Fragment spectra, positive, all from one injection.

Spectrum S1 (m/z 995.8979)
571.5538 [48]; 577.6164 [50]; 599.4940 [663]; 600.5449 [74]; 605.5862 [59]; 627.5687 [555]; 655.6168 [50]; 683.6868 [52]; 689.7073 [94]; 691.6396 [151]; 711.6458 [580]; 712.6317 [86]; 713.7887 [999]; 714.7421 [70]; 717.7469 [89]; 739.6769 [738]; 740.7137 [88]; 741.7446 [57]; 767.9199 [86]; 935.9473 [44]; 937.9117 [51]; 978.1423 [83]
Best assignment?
Best ion formula, uncertain: C63H120NaO6+. Eluted at 31.9 min.
Fragment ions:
713.7887 = C51H101+
717.7469 = C49H97O2+
739.6769 = C46H91O6+

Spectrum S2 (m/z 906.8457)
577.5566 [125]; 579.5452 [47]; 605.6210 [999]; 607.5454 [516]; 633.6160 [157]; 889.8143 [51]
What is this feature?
Likely formula C57H108O6 ([M+NH4]+, ion C57H112NO6+). Class: Glycerolipids. Confidence 0.92. Eluted at 29.2 min.
Fragment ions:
577.5566 = C38H73O3+
605.6210 = C41H81O2+
633.6160 = C42H81O3+

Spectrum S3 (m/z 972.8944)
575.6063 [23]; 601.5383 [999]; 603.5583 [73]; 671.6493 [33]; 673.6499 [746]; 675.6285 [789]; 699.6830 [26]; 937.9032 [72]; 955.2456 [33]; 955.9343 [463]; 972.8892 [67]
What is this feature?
Best ion formula, uncertain: C62H118NO6+. Eluted at 29.7 min.
Fragment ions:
601.5383 = C36H73O6+
673.6499 = C45H85O3+
675.6285 = C44H83O4+
972.8892 = C62H118NO6+ precursor

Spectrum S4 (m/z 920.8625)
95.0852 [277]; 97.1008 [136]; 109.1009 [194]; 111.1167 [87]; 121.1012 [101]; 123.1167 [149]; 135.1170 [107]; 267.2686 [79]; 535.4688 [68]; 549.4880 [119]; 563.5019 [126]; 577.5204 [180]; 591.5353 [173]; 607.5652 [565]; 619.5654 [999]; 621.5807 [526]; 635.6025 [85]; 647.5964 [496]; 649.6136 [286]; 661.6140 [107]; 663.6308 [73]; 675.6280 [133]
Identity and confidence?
[M+NH4]+ of TG 55:1, C58H110O6 (rule-based lipid annotation). Eluted at 29.8 min.
Fragment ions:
95.0852 = C7H11+
97.1008 = C7H13+
109.1009 = C8H13+
111.1167 = C8H15+
121.1012 = C9H13+
123.1167 = C9H15+
135.1170 = C10H15+
267.2686 = C18H35O+
549.4880 = C35H65O4+
563.5019 = C36H67O4+
577.5204 = C37H69O4+
591.5353 = C38H71O4+
607.5652 = C39H75O4+
619.5654 = C40H75O4+
621.5807 = C40H77O4+
647.5964 = C42H79O4+
649.6136 = C42H81O4+
661.6140 = C43H81O4+
663.6308 = C43H83O4+
675.6280 = C44H83O4+

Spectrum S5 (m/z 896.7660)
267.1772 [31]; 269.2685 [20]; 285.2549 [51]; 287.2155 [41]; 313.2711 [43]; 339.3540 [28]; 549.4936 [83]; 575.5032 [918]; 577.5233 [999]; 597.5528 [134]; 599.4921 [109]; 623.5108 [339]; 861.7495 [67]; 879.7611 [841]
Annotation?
The ion is C57H102NO6+. Class: Glycerolipids. Confidence 0.95. Eluted at 27.2 min.
Fragment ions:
575.5032 = C37H67O4+
577.5233 = C40H67NO+•
599.4921 = C38H65NO4+•
623.5108 = C37H69NO6+•

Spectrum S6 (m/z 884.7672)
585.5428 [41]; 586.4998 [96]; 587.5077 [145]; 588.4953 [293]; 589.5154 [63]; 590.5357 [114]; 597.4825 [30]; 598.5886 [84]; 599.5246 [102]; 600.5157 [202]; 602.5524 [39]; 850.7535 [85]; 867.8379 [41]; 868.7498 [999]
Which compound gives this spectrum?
Best ion formula, uncertain: C56H102NO6+. Eluted at 27.0 min.
Fragment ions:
585.5428 = C36H73O5+
590.5357 = C34H72NO6+
599.5246 = C36H71O6+
868.7498 = C56H100O6+•

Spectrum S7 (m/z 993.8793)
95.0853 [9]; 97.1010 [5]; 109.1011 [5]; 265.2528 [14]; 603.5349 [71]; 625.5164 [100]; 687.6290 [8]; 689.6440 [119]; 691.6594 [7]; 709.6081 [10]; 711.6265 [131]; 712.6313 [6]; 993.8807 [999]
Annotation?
Best ion formula, uncertain: C63H118NaO6+. Eluted at 30.8 min.
Fragment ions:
95.0853 = C7H11+
265.2528 = C18H33O+
603.5349 = C39H71O4+
625.5164 = C39H70NaO4+
687.6290 = C45H83O4+
709.6081 = C45H82NaO4+
993.8807 = C63H118NaO6+ precursor

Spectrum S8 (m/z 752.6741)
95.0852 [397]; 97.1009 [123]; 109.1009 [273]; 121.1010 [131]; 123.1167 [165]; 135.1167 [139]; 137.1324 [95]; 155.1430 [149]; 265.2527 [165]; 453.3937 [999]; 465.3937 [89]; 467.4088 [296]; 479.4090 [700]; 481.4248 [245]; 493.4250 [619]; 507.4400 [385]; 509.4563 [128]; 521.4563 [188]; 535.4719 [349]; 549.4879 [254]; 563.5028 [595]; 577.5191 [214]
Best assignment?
Lipid: TG 43:1 (C46H86O6, [M+NH4]+). Eluted at 26.3 min.
Fragment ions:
95.0852 = C7H11+
97.1009 = C7H13+
109.1009 = C8H13+
121.1010 = C9H13+
123.1167 = C9H15+
135.1167 = C10H15+
137.1324 = C10H17+
155.1430 = C10H19O+
265.2527 = C18H33O+
453.3937 = C28H53O4+
465.3937 = C29H53O4+
467.4088 = C29H55O4+
479.4090 = C30H55O4+
481.4248 = C30H57O4+
493.4250 = C31H57O4+
507.4400 = C32H59O4+
509.4563 = C32H61O4+
521.4563 = C33H61O4+
535.4719 = C34H63O4+
549.4879 = C35H65O4+
563.5028 = C36H67O4+
577.5191 = C37H69O4+

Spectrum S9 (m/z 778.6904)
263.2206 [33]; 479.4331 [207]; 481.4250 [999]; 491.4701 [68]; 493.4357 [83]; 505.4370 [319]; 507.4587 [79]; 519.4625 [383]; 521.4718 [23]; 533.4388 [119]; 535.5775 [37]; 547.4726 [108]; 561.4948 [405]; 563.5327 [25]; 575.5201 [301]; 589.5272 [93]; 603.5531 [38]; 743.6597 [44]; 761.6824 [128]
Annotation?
The ion is C48H92NO6+. Class: Glycerolipids. Confidence 1.00. Eluted at 26.3 min.
Fragment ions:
481.4250 = C30H57O4+
519.4625 = C30H63O6+
547.4726 = C35H63O4+

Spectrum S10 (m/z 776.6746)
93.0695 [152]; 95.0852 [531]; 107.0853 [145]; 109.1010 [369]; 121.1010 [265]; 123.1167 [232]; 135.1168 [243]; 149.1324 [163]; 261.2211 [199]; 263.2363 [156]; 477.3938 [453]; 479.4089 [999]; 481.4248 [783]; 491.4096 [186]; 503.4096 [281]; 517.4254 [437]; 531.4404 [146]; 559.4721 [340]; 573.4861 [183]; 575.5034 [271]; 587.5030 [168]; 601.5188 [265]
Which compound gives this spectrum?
[M+NH4]+ of TG 45:3, C48H86O6 (rule-based lipid annotation). Only the total of carbons and double bonds is known. Eluted at 25.8 min.
Fragment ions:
93.0695 = C7H9+
95.0852 = C7H11+
107.0853 = C8H11+
109.1010 = C8H13+
121.1010 = C9H13+
123.1167 = C9H15+
135.1168 = C10H15+
149.1324 = C11H17+
261.2211 = C18H29O+
263.2363 = C18H31O+
477.3938 = C30H53O4+
479.4089 = C30H55O4+
481.4248 = C30H57O4+
491.4096 = C31H55O4+
503.4096 = C32H55O4+
517.4254 = C33H57O4+
531.4404 = C34H59O4+
559.4721 = C36H63O4+
573.4861 = C37H65O4+
575.5034 = C37H67O4+
587.5030 = C38H67O4+
601.5188 = C39H69O4+

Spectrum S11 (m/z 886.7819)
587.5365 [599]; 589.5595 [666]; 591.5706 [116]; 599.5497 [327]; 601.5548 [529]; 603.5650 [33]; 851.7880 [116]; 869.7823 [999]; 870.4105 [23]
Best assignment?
The ion is C56H104NO6+. Class: Glycerolipids. Confidence 0.92. Eluted at 27.5 min.
Fragment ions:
591.5706 = C39H75O3+
601.5548 = C40H73O3+
869.7823 = C56H103NO5+•

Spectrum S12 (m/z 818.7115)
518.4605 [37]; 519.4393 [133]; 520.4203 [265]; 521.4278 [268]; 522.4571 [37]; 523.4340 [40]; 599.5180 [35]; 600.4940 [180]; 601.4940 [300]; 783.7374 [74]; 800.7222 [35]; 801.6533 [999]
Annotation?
No confident match or formula. Eluted at 26.2 min.

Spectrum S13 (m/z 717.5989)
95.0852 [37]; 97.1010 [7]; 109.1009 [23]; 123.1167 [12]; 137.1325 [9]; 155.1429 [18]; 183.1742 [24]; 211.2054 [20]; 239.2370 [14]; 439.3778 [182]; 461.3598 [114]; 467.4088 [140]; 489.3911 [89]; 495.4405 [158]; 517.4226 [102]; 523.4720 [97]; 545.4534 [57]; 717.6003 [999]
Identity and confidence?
Likely formula C43H82O6 ([M+Na]+, ion C43H82NaO6+). Class: Glycerolipids. Confidence 0.99. Eluted at 25.9 min.
Fragment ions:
95.0852 = C7H11+
109.1009 = C8H13+
123.1167 = C9H15+
137.1325 = C10H17+
155.1429 = C10H19O+
183.1742 = C12H23O+
211.2054 = C14H27O+
239.2370 = C16H31O+
439.3778 = C27H51O4+
461.3598 = C27H50NaO4+
489.3911 = C29H54NaO4+
495.4405 = C31H59O4+
517.4226 = C31H58NaO4+
523.4720 = C33H63O4+
545.4534 = C33H62NaO4+
717.6003 = C43H82NaO6+ precursor

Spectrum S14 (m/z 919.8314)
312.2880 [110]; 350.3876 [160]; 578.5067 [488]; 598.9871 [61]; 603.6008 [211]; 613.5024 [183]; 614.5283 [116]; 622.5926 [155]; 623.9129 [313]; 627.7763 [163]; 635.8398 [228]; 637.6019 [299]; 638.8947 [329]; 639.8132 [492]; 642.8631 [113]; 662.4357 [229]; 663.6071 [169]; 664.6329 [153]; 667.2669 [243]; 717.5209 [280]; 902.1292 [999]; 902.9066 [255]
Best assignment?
Unassigned. Eluted at 28.1 min.

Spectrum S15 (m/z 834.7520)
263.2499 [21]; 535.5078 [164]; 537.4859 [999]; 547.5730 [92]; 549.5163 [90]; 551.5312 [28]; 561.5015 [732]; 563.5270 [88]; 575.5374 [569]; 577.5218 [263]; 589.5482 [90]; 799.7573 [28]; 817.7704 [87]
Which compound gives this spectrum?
Best ion formula, uncertain: C52H100NO6+. Eluted at 27.5 min.
Fragment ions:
535.5078 = C35H67O3+
537.4859 = C34H65O4+
575.5374 = C38H71O3+

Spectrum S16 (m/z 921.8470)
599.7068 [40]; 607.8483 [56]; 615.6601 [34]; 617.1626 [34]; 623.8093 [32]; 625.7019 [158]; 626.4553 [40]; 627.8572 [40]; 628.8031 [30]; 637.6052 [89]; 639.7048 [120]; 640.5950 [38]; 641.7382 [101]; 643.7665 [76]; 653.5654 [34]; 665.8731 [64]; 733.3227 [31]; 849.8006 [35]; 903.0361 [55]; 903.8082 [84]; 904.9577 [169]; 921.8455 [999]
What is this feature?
Not annotated. Eluted at 28.7 min.

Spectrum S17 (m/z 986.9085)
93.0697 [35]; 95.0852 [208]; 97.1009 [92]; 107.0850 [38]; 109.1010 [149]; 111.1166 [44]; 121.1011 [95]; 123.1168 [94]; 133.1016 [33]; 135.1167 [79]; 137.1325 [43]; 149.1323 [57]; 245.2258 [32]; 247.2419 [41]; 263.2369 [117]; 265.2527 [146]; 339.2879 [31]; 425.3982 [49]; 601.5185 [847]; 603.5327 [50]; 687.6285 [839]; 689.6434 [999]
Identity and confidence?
triacylglycerol; TG 60:3; C63H116O6; [M+NH4]+. Only the total of carbons and double bonds is known. Eluted at 30.0 min.
Fragment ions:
95.0852 = C7H11+
97.1009 = C7H13+
109.1010 = C8H13+
111.1166 = C8H15+
121.1011 = C9H13+
123.1168 = C9H15+
135.1167 = C10H15+
137.1325 = C10H17+
149.1323 = C11H17+
247.2419 = C18H31+
263.2369 = C18H31O+
265.2527 = C18H33O+
425.3982 = C27H53O3+
601.5185 = C39H69O4+
603.5327 = C39H71O4+
687.6285 = C45H83O4+
689.6434 = C45H85O4+

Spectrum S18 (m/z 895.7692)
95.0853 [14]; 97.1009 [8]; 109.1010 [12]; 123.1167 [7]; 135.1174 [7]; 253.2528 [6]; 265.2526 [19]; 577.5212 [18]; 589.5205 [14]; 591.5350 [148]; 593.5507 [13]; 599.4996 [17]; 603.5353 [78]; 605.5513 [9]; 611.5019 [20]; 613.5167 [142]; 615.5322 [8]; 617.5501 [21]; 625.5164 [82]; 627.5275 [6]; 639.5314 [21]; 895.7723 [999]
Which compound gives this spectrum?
Likely formula C56H104O6 ([M+Na]+, ion C56H104NaO6+). Class: Glycerolipids. Confidence 0.98. Eluted at 28.4 min.
Fragment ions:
95.0853 = C7H11+
97.1009 = C7H13+
109.1010 = C8H13+
123.1167 = C9H15+
135.1174 = C10H15+
265.2526 = C18H33O+
589.5205 = C38H69O4+
591.5350 = C38H71O4+
593.5507 = C38H73O4+
599.4996 = C37H68NaO4+
603.5353 = C39H71O4+
605.5513 = C39H73O4+
611.5019 = C38H68NaO4+
625.5164 = C39H70NaO4+
639.5314 = C40H72NaO4+
895.7723 = C56H104NaO6+ precursor

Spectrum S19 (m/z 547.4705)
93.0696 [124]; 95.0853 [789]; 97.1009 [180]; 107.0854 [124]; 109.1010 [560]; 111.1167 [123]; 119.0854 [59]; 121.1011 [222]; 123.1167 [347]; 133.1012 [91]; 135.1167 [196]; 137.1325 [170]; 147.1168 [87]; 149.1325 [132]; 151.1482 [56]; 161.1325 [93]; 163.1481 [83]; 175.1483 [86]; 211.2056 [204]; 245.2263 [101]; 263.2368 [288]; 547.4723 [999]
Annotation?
The ion is C35H63O4+. Class: Glycerolipids. Confidence 0.97. Eluted at 27.2 min.
Fragment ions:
93.0696 = C7H9+
95.0853 = C7H11+
97.1009 = C7H13+
107.0854 = C8H11+
109.1010 = C8H13+
111.1167 = C8H15+
119.0854 = C9H11+
121.1011 = C9H13+
123.1167 = C9H15+
133.1012 = C10H13+
135.1167 = C10H15+
137.1325 = C10H17+
147.1168 = C11H15+
149.1325 = C11H17+
151.1482 = C11H19+
161.1325 = C12H17+
163.1481 = C12H19+
175.1483 = C13H19+
211.2056 = C14H27O+
245.2263 = C18H29+
263.2368 = C18H31O+
547.4723 = C35H63O4+ precursor

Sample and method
Organism or sample type: Homo sapiens
MS platform: LTQ Velos ETD
Sample metadata: clinical group: undiagnosed disease network participant (proband or relative); material: blood plasma; method: LC-MS/MS lipidomics positive mode
Data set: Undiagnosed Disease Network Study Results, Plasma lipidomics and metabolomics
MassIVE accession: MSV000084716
